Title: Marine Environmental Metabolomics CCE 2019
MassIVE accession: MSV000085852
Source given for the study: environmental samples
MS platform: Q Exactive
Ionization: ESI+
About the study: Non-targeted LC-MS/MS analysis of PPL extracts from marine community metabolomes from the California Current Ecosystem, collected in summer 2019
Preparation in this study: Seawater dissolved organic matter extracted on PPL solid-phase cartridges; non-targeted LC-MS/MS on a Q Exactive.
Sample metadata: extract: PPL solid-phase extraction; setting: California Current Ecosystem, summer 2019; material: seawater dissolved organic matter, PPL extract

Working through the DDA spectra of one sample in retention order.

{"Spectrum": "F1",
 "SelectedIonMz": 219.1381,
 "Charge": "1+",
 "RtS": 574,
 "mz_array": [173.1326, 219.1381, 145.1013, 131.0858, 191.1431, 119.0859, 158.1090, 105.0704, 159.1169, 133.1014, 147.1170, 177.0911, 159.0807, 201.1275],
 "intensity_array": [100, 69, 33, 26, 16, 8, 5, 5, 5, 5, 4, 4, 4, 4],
 "annotation": ["C13H17+ (loss of CH2O2)", "C14H19O2+ (precursor)", "C11H13+ (loss of C3H6O2)", "C10H11+ (loss of C4H8O2)", "C13H19O+ (loss of CO)", "C9H11+ (loss of C5H8O2)", "", "C8H9+ (loss of C6H10O2)", "C12H15+ (loss of C2H4O2)", "C10H13+ (loss of C4H6O2)", "", "", "", ""]}
Result: Composition C14H19O2+; not identified further. (p = 1.00)

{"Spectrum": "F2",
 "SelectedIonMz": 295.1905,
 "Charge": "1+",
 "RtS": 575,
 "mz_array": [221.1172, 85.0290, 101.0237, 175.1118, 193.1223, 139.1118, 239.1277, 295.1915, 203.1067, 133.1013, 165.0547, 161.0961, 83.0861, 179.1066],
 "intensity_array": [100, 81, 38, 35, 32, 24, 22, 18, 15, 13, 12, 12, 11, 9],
 "annotation": ["C13H17O3+ (loss of C4H10O)", "C4H5O2+", "C4H5O3+ (loss of C13H22O)", "C12H15O+ (loss of C5H12O3)", "C12H17O2+ (loss of C5H10O2)", "C9H15O+ (loss of C8H12O3)", "C13H19O4+ (loss of C4H8)", "C17H27O4+ (precursor)", "", "C10H13+ (loss of C7H14O4)", "C9H9O3+ (loss of C8H18O)", "C11H13O+ (loss of C6H14O3)", "C6H11+", "C11H15O2+ (loss of C6H12O2)"]}
Result: C17H27O4+; most likely C17H26O4 as [M+H]+. No structure assigned. (p = 0.87)

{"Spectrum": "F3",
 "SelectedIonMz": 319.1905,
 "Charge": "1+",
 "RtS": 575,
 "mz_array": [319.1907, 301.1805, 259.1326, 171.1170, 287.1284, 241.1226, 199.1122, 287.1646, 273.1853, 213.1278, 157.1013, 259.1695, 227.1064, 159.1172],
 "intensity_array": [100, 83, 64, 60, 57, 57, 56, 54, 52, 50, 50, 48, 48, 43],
 "annotation": ["C19H27O4+ (precursor)", "C19H25O3+ (loss of H2O)", "", "C13H15+ (loss of C6H12O4)", "", "C16H17O2+ (loss of C3H10O2)", "C14H15O+ (loss of C5H12O3)", "C18H23O3+ (loss of CH4O)", "C18H25O2+ (loss of CH2O2)", "C15H17O+ (loss of C4H10O3)", "C12H13+ (loss of C7H14O4)", "C17H23O2+ (loss of C2H4O2)", "", "C12H15+ (loss of C7H12O4)"]}
Result: Composition C19H27O4+; not identified further. (p = 1.00)

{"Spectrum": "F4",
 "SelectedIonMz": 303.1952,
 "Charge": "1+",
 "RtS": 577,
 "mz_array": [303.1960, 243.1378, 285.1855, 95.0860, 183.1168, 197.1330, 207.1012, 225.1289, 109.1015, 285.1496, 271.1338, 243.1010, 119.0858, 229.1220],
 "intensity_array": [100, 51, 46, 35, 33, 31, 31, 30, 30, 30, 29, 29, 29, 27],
 "annotation": ["C19H27O3+ (precursor)", "C16H19O2+ (loss of C3H8O)", "C19H25O2+ (loss of H2O)", "C7H11+", "C14H15+ (loss of C5H12O3)", "C15H17+ (loss of C4H10O3)", "", "C16H17O+ (loss of C3H10O2)", "C8H13+ (loss of C11H14O3)", "", "", "", "C9H11+ (loss of C10H16O3)", "C15H17O2+ (loss of C4H10O)"]}
Result: Composition C19H27O3+; not identified further. (p = 1.00)

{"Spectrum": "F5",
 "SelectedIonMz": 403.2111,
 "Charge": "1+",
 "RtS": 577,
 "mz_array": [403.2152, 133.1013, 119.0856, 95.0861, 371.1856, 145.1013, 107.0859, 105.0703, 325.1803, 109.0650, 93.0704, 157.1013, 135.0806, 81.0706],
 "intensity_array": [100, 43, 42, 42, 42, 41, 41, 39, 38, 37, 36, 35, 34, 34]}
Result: No annotation.
